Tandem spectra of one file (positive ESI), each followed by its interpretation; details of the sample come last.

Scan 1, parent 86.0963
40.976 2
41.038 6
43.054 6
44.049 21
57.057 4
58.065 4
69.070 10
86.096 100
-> Ion formula C5H12N+; adduct and structure open. Possibly formed in the source. Confidence 1.00. RT = 588 s CE 50.

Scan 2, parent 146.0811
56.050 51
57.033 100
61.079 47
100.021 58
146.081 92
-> Ion formula C6H12NO3+; adduct and structure open. Confidence 0.98. RT = 588 s CE 50.

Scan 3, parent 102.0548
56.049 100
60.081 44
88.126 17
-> Ion formula C4H8NO2+; adduct and structure open. Possibly formed in the source. Confidence 0.99. RT = 588 s CE 50.

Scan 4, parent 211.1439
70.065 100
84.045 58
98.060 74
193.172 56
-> Ion formula C11H19N2O2+; adduct and structure open. Confidence 1.00. RT = 589 s CE 50.
Structure candidates for C11H18N2O2 [M+H]+, most likely first: Cyclo(proline-leucine), CC(C)CC1NC(=O)C2CCCN2C1=O: 0.32 | not listed: 0.68

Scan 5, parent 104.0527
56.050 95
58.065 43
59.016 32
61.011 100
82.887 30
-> Ion formula C4H10NS+; adduct and structure open. Possibly formed in the source. Confidence 1.00. RT = 589 s CE 50.

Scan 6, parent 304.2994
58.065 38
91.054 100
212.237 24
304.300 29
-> [M]+ of C21H38N: Benzododecinium, CCCCCCCCCCCC[N+](C)(C)Cc1ccccc1, or an isomer much like it. Confidence 0.97. RT = 589 s CE 50.
Structure candidates for C21H38N [M]+, most likely first: Benzododecinium, CCCCCCCCCCCC[N+](C)(C)Cc1ccccc1: 0.97 | not listed: 0.03

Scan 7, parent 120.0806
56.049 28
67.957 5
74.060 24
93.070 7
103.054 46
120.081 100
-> Ion formula C8H10N+; adduct and structure open. Confidence 1.00. RT = 589 s CE 50.

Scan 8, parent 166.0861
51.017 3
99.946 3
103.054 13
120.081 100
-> Likely formula C9H11NO2 ([M+H]+, ion C9H12NO2+). Confidence 0.91. RT = 590 s CE 50.
Structure candidates for C9H11NO2 [M+H]+, most likely first: Phenylalanine, NC(Cc1ccccc1)C(=O)O: 0.26 | Atrolactamide, CC(O)(C(N)=O)c1ccccc1: 0.04 | not listed: 0.70

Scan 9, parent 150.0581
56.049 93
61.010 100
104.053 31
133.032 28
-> C5H11NO2S, seen as [M+H]+; assigned to Methionine, CSCCC(N)C(=O)O. Likely class: Carboxylic acids and derivatives. Confidence 0.90. RT = 591 s CE 50.
Structure candidates for C5H11NO2S [M+H]+, most likely first: Methionine, CSCCC(N)C(=O)O: 0.90 | not listed: 0.10

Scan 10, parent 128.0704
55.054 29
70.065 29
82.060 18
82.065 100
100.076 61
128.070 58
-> Likely formula C6H9NO2 ([M+H]+, ion C6H10NO2+). Confidence 0.76. RT = 591 s CE 50.

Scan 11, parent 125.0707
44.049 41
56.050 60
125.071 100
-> Ion formula C6H9N2O+; adduct and structure open. This ion alone may not settle the call. Confidence 0.97. RT = 591 s CE 50.

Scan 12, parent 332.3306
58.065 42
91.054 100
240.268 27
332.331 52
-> [M]+ of C23H42N: Benzyl-dimethyl-tetradecylammonium, CCCCCCCCCCCCCC[N+](C)(C)Cc1ccccc1, or an isomer much like it. Confidence 0.97. RT = 592 s CE 50.
Structure candidates for C23H42N [M]+, most likely first: Benzyl-dimethyl-tetradecylammonium, CCCCCCCCCCCCCC[N+](C)(C)Cc1ccccc1: 0.97 | not listed: 0.03

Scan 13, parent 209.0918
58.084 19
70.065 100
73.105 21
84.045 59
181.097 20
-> Ion formula C10H13N2O3+; adduct and structure open. Confidence 0.98. RT = 592 s CE 50.

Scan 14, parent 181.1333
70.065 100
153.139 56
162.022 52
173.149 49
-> Ion formula C10H17N2O+; adduct and structure open. Confidence 0.98. RT = 592 s CE 50.
Structure candidates for C10H16N2O [M+H]+, most likely first: Smipine, O=CN1CCCCC1C1=NCCC1: 0.04 | 2-(3,4-dihydro-2H-pyrrol-4-yl)piperidine-1-carbaldehyde, O=CN1CCCCC1C1C=NCC1: 0.04 | 6,9-diazatricyclo[7.3.0.02,6]dodecan-7-one, O=C1CN2CCCC2C2CCCN12: 0.04 | not listed: 0.88

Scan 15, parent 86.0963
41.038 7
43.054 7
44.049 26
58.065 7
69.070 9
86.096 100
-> Ion formula C5H12N+; adduct and structure open. Possibly formed in the source. Confidence 1.00. RT = 593 s CE 50.

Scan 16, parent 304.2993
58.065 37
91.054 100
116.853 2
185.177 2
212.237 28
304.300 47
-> Ion formula C21H38N+; adduct and structure open. Confidence 1.00. RT = 594 s CE 50.

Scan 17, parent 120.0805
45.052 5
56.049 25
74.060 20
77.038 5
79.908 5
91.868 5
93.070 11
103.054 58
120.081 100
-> Ion formula C8H10N+; adduct and structure open. Possibly formed in the source. Confidence 1.00. RT = 594 s CE 50.

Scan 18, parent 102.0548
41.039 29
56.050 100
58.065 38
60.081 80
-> Ion formula C4H8NO2+; adduct and structure open. Possibly formed in the source. Confidence 1.00. RT = 594 s CE 50.

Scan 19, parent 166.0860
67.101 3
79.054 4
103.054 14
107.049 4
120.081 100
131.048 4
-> Putatively Phenylalanine (C9H11NO2, [M+H]+): NC(Cc1ccccc1)C(=O)O. RT = 595 s CE 50.

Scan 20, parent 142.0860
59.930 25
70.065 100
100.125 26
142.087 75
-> Ion formula C7H12NO2+; adduct and structure open. Confidence 0.97. RT = 595 s CE 50.

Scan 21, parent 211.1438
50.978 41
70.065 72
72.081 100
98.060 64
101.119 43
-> Ion formula C11H19N2O2+; adduct and structure open. Confidence 0.99. RT = 595 s CE 50.

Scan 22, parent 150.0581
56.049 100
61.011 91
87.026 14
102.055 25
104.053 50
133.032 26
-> [M+H]+, C5H11NO2S, C(CSC)C(N)C(=O)O, Methionine [level 2]. RT = 596 s CE 50.

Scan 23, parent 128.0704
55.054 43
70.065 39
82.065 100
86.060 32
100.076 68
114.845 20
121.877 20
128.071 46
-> Ion formula C6H10NO2+; adduct and structure open. Confidence 1.00. RT = 596 s CE 50.

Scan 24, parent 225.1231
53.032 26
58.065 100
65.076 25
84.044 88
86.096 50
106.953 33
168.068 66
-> Ion formula C11H17N2O3+; adduct and structure open. Confidence 0.99. RT = 596 s CE 50.

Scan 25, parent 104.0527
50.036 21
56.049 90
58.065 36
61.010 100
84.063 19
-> Ion formula C4H10NS+; adduct and structure open. Possibly formed in the source. Confidence 1.00. RT = 596 s CE 50.

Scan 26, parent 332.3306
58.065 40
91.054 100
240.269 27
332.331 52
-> Ion formula C23H42N+; adduct and structure open. Likely class: Benzene and substituted derivatives. Confidence 1.00. RT = 596 s CE 50.

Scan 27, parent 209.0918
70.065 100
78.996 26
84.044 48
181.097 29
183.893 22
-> Ion formula C10H13N2O3+; adduct and structure open. Confidence 0.98. RT = 596 s CE 50.

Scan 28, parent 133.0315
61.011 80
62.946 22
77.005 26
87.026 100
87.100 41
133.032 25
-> Ion formula C5H9O2S+; adduct and structure open. Confidence 0.99. RT = 597 s CE 50.

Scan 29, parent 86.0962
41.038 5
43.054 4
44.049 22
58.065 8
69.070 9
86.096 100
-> Ion formula C5H12N+; adduct and structure open. Possibly formed in the source. Confidence 1.00. RT = 597 s CE 50.

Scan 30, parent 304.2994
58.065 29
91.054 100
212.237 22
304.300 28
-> Ion formula C21H38N+; adduct and structure open. Confidence 1.00. RT = 598 s CE 50.

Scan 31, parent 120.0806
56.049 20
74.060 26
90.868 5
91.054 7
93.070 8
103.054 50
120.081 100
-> Ion formula C8H10N+; adduct and structure open. Possibly formed in the source. Confidence 1.00. RT = 599 s CE 50.

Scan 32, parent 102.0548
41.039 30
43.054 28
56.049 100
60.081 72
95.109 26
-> Ion formula C4H8NO2+; adduct and structure open. Possibly formed in the source. Confidence 0.99. RT = 599 s CE 50.

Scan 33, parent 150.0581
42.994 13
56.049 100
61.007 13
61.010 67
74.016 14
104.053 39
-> Ion formula C5H12NO2S+; adduct and structure open. Confidence 1.00. RT = 600 s CE 50.

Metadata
Acquired on: Thermo Orbitrap Exploris 240
Run type: blank
Run details: material: Bacterial cells
Data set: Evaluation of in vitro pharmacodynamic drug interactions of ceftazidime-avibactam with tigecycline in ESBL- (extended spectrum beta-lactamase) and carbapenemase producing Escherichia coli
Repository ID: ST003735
